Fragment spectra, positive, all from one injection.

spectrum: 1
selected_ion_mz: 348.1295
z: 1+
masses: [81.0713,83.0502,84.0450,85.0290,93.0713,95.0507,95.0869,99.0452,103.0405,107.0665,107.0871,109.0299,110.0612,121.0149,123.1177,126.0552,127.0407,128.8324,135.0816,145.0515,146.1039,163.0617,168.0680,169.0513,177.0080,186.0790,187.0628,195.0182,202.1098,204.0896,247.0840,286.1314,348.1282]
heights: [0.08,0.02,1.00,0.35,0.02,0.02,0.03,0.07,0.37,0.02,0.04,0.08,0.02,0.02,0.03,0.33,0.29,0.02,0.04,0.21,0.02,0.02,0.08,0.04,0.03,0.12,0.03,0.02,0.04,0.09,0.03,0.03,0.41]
Ion formula C14H22NO9+; adduct and structure open. This ion alone may not settle the call. Estimated probability 0.95. Eluted at 3.7 min.
Peaks:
- 84.0450 C4H6NO+
- 85.0290 C4H5O2+
- 99.0452 C5H7O2+
- 126.0552 C6H8NO2+
- 348.1282 precursor

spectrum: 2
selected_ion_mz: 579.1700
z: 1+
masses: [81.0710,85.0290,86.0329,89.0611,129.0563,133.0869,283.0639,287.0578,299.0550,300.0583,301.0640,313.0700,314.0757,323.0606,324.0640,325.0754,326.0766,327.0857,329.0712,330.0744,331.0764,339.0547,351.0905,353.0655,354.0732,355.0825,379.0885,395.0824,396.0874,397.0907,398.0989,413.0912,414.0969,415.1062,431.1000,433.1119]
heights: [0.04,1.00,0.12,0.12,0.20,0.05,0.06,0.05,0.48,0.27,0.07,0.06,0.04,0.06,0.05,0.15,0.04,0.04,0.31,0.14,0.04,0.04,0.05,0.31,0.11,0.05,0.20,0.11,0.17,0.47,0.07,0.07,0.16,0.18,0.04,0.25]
Likely formula C27H30O14 ([M+H]+, ion C27H31O14+). Class: Flavonoids. Estimated probability 0.98. Eluted at 3.7 min.
Peaks:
- 81.0710 C6H9+
- 85.0290 C4H5O2+
- 133.0869 C6H13O3+
- 299.0550 C16H11O6+
- 313.0700 C17H13O6+
- 323.0606 C11H15O11+
- 327.0857 C18H15O6+
- 329.0712 C10H17O12+
- 353.0655 C19H13O7+
- 354.0732 C19H14O7+•
- 355.0825 C19H15O7+
- 379.0885 C14H19O12+
- 395.0824 C14H19O13+ (loss of C13H12O)
- 397.0907 C21H17O8+ (loss of C6H14O6)
- 414.0969 C21H18O9+•
- 433.1119 C21H21O10+ (loss of C6H10O4)

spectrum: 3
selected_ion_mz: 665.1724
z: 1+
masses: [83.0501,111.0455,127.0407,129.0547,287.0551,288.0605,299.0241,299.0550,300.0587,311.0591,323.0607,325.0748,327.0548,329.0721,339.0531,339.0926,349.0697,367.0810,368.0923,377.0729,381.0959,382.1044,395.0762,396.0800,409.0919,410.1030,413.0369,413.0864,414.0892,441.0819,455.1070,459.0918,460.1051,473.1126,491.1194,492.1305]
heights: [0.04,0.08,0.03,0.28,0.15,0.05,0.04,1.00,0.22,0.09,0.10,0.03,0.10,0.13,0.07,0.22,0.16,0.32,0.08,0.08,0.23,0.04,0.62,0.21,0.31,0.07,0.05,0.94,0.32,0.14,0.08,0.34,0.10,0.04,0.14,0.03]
Likely formula C30H32O17 ([M+H]+, ion C30H33O17+). Estimated probability 0.94. Eluted at 3.7 min.
Peaks:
- 83.0501 C5H7O+
- 129.0547 C6H9O3+
- 287.0551 C15H11O6+
- 299.0241 C8H11O12+
- 299.0550 C16H11O6+
- 323.0607 C11H15O11+
- 329.0721 C10H17O12+
- 339.0926 C12H19O11+
- 367.0810 C20H15O7+
- 377.0729 C14H17O12+
- 381.0959 C21H17O7+
- 395.0762 C21H15O8+
- 409.0919 C22H17O8+
- 413.0369 C16H13O13+
- 413.0864 C21H17O9+
- 441.0819 C22H17O10+
- 459.0918 C22H19O11+
- 491.1194 C23H23O12+ (loss of C7H10O5)

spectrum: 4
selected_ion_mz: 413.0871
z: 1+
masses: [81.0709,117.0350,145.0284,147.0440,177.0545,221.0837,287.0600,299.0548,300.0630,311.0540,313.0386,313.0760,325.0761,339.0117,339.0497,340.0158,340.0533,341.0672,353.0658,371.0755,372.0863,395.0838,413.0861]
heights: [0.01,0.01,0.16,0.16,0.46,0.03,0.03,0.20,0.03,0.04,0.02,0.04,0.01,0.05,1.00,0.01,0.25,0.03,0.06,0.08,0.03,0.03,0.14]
Ion formula C21H17O9+; adduct and structure open. Estimated probability 0.97. Eluted at 3.8 min.
Peaks:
- 145.0284 C9H5O2+
- 147.0440 C9H7O2+
- 177.0545 C10H9O3+
- 299.0548 C16H11O6+ (loss of C5H6O3)
- 339.0497 C18H11O7+ (loss of C3H6O2)
- 353.0658 C19H13O7+ (loss of C2H4O2)
- 371.0755 C19H15O8+ (loss of C2H2O)
- 413.0861 precursor

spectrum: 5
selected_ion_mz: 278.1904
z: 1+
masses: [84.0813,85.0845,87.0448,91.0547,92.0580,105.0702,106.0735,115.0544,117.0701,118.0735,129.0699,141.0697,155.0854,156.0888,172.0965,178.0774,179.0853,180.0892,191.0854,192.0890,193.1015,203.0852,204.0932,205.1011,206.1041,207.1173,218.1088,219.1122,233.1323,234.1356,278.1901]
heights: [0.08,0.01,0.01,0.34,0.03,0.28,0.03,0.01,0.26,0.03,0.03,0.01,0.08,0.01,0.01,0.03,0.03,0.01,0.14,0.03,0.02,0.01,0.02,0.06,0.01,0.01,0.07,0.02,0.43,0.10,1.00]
C20H23N, seen as [M+H]+. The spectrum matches Amitriptyline, CN(C)CCC=C1c2ccccc2CCc2ccccc21 (MSI level 2). Compound class: Benzenoids > Dibenzocycloheptenes. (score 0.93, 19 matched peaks). Eluted at 3.8 min.
Peaks:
- 84.0813 C5H10N+ (loss of C15H14)
- 91.0547 C7H7+ benzyl/tropylium
- 105.0702 C8H9+ (loss of C12H15N)
- 115.0544 C9H7+ (loss of C11H17N)
- 117.0701 C9H9+ (loss of C11H15N)
- 129.0699 C10H9+ (loss of C10H15N)
- 141.0697 C11H9+ (loss of C9H15N)
- 155.0854 C12H11+ (loss of C8H13N)
- 179.0853 C14H11+ (loss of C6H13N)
- 191.0854 C15H11+ (loss of C5H13N)
- 193.1015 C15H13+ (loss of C5H11N)
- 205.1011 C16H13+ (piece *C=C1c2ccccc2CCc2ccccc21)
- 207.1173 C16H15+ (piece *C=C1c2ccccc2CCc2ccccc21)
- 218.1088 C17H14+•
- 233.1323 C18H17+ (loss of C2H7N)
- 278.1901 precursor

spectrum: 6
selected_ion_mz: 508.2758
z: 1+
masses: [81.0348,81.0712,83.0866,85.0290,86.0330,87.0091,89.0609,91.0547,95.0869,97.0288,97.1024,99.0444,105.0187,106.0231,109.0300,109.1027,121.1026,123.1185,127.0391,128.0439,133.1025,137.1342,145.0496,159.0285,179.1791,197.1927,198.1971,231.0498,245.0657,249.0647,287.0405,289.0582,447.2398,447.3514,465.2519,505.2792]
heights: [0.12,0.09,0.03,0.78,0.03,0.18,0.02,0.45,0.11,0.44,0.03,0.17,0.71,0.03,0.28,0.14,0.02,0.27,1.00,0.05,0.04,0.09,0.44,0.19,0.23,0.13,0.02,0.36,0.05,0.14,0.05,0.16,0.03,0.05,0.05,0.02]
Likely formula C23H38O11 ([M+NH4]+, ion C23H42NO11+). Estimated probability 0.90. Eluted at 3.8 min.
Peaks:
- 85.0290 C4H5O2+
- 91.0547 C7H7+
- 97.0288 C5H5O2+
- 99.0444 C5H7O2+
- 105.0187 C3H5O4+
- 127.0391 C6H7O3+
- 145.0496 C6H9O4+
- 159.0285 C6H7O5+
- 179.1791 C13H23+
- 231.0498 C9H11O7+
- 245.0657 C10H13O7+
- 249.0647 C12H11NO5+•

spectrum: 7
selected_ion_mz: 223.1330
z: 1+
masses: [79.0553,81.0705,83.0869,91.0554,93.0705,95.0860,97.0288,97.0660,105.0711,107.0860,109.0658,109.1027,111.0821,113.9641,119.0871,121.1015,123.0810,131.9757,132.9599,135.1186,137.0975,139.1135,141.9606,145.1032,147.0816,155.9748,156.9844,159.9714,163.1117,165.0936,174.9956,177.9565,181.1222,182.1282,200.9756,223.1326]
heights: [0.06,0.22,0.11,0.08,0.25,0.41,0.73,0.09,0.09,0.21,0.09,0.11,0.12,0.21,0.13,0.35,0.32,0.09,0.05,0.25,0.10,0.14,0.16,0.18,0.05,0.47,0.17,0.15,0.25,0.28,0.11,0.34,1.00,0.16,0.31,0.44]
Ion formula C13H19O3+; adduct and structure open. Estimated probability 0.99. Eluted at 3.9 min.
Peaks:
- 79.0553 C6H7+ (loss of C7H12O3)
- 81.0705 C6H9+ (loss of C7H10O3)
- 91.0554 C7H7+ (loss of C6H12O3)
- 93.0705 C7H9+ (loss of C6H10O3)
- 95.0860 C7H11+ (loss of C6H8O3)
- 97.0288 C5H5O2+ (loss of C8H14O)
- 97.0660 C6H9O+ (loss of C7H10O2)
- 105.0711 C8H9+ (loss of C5H10O3)
- 107.0860 C8H11+ (loss of C5H8O3)
- 109.0658 C7H9O+ (loss of C6H10O2)
- 121.1015 C9H13+ (loss of C4H6O3)
- 123.0810 C8H11O+ (loss of C5H8O2)
- 147.0816 C10H11O+ (loss of C3H8O2)
- 163.1117 C11H15O+ (loss of C2H4O2)
- 181.1222 C11H17O2+ (loss of C2H2O)
- 223.1326 precursor

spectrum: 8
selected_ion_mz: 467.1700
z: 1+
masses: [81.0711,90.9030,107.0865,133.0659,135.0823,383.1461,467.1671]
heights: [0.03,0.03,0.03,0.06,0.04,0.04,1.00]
Ion formula C24H28NaO8+; adduct and structure open. This ion alone may not settle the call. Estimated probability 0.95. Eluted at 4.1 min.
Peaks:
- 107.0865 C8H11+
- 133.0659 C9H9O+
- 383.1461 C20H24NaO6+ (loss of C4H4O2)
- 467.1671 precursor

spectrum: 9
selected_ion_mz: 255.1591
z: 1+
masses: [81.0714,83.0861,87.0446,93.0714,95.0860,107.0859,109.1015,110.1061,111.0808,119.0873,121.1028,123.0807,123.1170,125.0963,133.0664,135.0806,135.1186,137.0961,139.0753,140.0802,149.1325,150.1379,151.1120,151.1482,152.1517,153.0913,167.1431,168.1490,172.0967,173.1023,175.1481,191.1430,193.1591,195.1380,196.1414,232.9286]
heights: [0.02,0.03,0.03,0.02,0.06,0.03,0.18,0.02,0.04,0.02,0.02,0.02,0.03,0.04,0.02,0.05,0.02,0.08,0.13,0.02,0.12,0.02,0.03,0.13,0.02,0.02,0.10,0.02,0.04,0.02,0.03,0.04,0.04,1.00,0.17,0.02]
Ion formula C14H23O4+; adduct and structure open. Estimated probability 0.99. Eluted at 4.2 min.
Peaks:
- 95.0860 C7H11+ (loss of C7H12O4)
- 109.1015 C8H13+ (loss of C6H10O4)
- 125.0963 C8H13O+ (loss of C6H10O3)
- 135.0806 C9H11O+ (loss of C5H12O3)
- 137.0961 C9H13O+ (loss of C5H10O3)
- 139.0753 C8H11O2+ (loss of C6H12O2)
- 149.1325 C11H17+ (loss of C3H6O4)
- 151.1482 C11H19+ (loss of C3H4O4)
- 167.1431 C11H19O+ (loss of C3H4O3)
- 191.1430 C13H19O+ (loss of CH2O2 + H2O)
- 195.1380 C12H19O2+ (loss of C2H4O2)

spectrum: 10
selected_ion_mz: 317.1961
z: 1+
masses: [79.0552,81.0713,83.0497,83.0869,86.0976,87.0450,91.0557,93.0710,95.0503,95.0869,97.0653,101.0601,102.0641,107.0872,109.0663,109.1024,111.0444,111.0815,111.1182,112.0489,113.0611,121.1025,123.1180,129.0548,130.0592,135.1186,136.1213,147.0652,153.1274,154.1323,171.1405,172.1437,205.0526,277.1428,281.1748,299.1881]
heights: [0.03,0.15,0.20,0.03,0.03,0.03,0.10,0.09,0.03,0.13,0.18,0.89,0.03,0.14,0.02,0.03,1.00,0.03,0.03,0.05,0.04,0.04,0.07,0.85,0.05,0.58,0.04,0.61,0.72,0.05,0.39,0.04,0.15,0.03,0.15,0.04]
Likely formula C16H28O6 ([M+H]+, ion C16H29O6+). Estimated probability 0.96. Eluted at 4.3 min.
Peaks:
- 83.0497 C5H7O+
- 93.0710 C7H9+
- 97.0653 C6H9O+
- 101.0601 C5H9O2+
- 111.0444 C6H7O2+
- 123.1180 C9H15+ (loss of C7H14O6)
- 129.0548 C6H9O3+ (loss of C10H20O3)
- 147.0652 C6H11O4+ (loss of C10H18O2)
- 153.1274 C10H17O+ (loss of C6H12O5)
- 281.1748 C16H25O4+ (loss of 2 H2O)

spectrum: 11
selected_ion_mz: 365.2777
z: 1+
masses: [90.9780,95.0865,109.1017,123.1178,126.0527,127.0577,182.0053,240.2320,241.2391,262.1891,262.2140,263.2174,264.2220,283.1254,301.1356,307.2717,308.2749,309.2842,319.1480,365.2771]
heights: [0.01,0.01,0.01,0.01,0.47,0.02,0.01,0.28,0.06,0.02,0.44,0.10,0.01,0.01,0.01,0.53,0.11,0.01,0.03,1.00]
Lauramidopropyl betaine, CCCCCCCCCCCC(=O)NCCC[N+](C)(C)CC(=O)[O-] or a close isomer (C19H38N2O3, [M+Na]+). Class: Carboxylic acids and derivatives. Estimated probability 0.92. Eluted at 4.3 min.
Peaks:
- 126.0527 C4H9NNaO2+
- 240.2320 C15H30NO+ (loss of C4H8NNaO2)
- 262.2140 C15H29NNaO+ (loss of C4H9NO2)
- 307.2717 C17H36N2NaO+ (loss of C2H2O2)
- 365.2771 precursor
Structure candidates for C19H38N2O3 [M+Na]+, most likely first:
- Lauramidopropyl betaine, CCCCCCCCCCCC(=O)NCCC[N+](C)(C)CC(=O)[O-] 92%
- none of these 8%

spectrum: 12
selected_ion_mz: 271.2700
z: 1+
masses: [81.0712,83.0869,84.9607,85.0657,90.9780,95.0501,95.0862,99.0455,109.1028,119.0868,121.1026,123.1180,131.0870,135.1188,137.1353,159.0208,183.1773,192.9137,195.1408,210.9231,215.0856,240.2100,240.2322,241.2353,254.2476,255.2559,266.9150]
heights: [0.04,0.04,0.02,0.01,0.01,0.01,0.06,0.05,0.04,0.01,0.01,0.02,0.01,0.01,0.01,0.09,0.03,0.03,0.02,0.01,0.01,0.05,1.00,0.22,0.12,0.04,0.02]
Unknown. Eluted at 4.3 min.

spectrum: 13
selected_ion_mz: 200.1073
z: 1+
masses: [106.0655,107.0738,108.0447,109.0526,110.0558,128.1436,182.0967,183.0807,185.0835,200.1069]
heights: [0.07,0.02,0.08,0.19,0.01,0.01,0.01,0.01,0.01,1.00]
Ion formula C13H14NO+; adduct and structure open. Class: Benzene and substituted derivatives. Estimated probability 1.00. Eluted at 4.4 min.
Peaks:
- 106.0655 C7H8N+ (loss of C6H6O)
- 107.0738 C7H9N+•
- 108.0447 C6H6NO+ (loss of C7H8)
- 109.0526 C6H7NO+•
- 183.0807 C13H11O+ (loss of NH3)
- 200.1069 precursor

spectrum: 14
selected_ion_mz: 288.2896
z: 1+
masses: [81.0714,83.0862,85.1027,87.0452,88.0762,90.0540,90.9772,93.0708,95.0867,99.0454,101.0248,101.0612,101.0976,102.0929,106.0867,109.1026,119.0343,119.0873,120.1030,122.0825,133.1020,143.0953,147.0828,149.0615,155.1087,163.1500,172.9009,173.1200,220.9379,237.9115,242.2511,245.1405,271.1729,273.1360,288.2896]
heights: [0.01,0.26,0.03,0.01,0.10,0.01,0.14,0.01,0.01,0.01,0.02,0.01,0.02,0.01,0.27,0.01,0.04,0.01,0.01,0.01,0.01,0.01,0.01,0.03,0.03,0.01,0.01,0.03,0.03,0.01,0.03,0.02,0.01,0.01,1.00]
Ion formula C17H38NO2+; adduct and structure open. Estimated probability 0.97. Eluted at 4.4 min.
Peaks:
- 83.0862 C6H11+
- 288.2896 precursor

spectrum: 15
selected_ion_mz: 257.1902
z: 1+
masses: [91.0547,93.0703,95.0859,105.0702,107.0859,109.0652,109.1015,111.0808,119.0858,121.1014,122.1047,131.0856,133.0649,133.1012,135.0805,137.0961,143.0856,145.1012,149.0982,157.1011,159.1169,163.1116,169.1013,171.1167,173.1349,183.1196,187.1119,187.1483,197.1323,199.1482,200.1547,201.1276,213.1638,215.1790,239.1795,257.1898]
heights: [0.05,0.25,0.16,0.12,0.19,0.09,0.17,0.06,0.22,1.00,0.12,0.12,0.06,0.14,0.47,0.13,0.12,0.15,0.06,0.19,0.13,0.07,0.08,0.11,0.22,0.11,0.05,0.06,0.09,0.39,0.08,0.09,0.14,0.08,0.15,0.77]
Ion formula C18H25O+; adduct and structure open. Class: Prenol lipids. Estimated probability 1.00. Eluted at 4.6 min.
Peaks:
- 91.0547 C7H7+ (loss of C11H18O)
- 93.0703 C7H9+ (loss of C11H16O)
- 95.0859 C7H11+ (loss of C11H14O)
- 105.0702 C8H9+ (loss of C10H16O)
- 107.0859 C8H11+ (loss of C10H14O)
- 109.0652 C7H9O+ (loss of C11H16)
- 109.1015 C8H13+ (loss of C10H12O)
- 111.0808 C7H11O+ (loss of C11H14)
- 119.0858 C9H11+ (loss of C9H14O)
- 121.1014 C9H13+ (loss of C9H12O)
- 131.0856 C10H11+ (loss of C8H14O)
- 133.0649 C9H9O+ (loss of C9H16)
- 133.1012 C10H13+ (loss of C8H12O)
- 135.0805 C9H11O+ (loss of C9H14)
- 137.0961 C9H13O+ (loss of C9H12)
- 143.0856 C11H11+ (loss of C7H14O)
- 145.1012 C11H13+ (loss of C7H12O)
- 157.1011 C12H13+ (loss of C6H12O)
- 159.1169 C12H15+ (loss of C6H10O)
- 163.1116 C11H15O+ (loss of C7H10)
- 169.1013 C13H13+ (loss of C5H12O)
- 171.1167 C13H15+ (loss of C5H10O)
- 187.1119 C13H15O+ (loss of C5H10)
- 187.1483 C14H19+ (loss of C4H6O)
- 197.1323 C15H17+ (loss of C3H8O)
- 199.1482 C15H19+ (loss of C3H6O)
- 201.1276 C14H17O+ (loss of C4H8)
- 213.1638 C16H21+ (loss of C2H4O)
- 215.1790 C16H23+ (loss of C2H2O)
- 239.1795 C18H23+ (loss of H2O)
- 257.1898 precursor

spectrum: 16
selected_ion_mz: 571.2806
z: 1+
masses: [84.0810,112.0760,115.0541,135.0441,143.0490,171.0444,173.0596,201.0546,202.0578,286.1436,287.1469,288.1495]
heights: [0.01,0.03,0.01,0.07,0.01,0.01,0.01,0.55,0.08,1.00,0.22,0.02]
Ion formula C34H39N2O6+; adduct and structure open. Class: Benzodioxoles. Estimated probability 1.00. Eluted at 4.7 min.
Peaks:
- 135.0441 C8H7O2+
- 201.0546 C12H9O3+
- 286.1436 C17H20NO3+

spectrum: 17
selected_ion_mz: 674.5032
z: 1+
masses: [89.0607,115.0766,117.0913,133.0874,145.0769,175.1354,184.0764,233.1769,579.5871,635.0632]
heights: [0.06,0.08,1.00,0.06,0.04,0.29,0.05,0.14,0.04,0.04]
Ion formula C33H72NO12+; adduct and structure open. Class: Organooxygen compounds. Estimated probability 0.99. Eluted at 4.8 min.
Peaks:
- 89.0607 C4H9O2+
- 115.0766 C6H11O2+
- 117.0913 C6H13O2+
- 175.1354 C12H17N+•
- 184.0764 C12H10NO+
- 233.1769 C15H23NO+•

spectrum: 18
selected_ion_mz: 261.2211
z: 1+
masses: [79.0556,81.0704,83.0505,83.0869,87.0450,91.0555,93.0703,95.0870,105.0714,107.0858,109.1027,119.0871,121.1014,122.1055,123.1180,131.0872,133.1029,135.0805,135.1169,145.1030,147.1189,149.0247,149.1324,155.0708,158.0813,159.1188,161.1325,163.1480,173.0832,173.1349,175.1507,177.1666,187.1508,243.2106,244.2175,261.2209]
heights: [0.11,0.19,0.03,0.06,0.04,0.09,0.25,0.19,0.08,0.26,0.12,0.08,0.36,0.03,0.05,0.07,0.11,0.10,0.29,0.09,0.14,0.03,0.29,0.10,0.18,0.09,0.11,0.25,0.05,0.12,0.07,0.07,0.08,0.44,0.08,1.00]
Ion formula C18H29O+; adduct and structure open. Class: Fatty Acyls. Estimated probability 1.00. Eluted at 4.9 min.
Peaks:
- 81.0704 C6H9+ (loss of C12H20O)
- 93.0703 C7H9+ (loss of C11H20O)
- 107.0858 C8H11+ (loss of C10H18O)
- 121.1014 C9H13+ (loss of C9H16O)
- 123.1180 C9H15+ (loss of C9H14O)
- 135.0805 C9H11O+ (loss of C9H18)
- 135.1169 C10H15+ (loss of C8H14O)
- 149.1324 C11H17+ (loss of C7H12O)
- 161.1325 C12H17+ (loss of C6H12O)
- 163.1480 C12H19+ (loss of C6H10O)
- 243.2106 C18H27+ (loss of H2O)
- 261.2209 precursor

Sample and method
Species: Zea mays
Mass spectrometer: Q-Exactive
Study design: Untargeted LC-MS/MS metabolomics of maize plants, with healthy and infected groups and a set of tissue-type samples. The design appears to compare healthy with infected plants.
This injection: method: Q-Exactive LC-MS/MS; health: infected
Study: 3D-Maize I
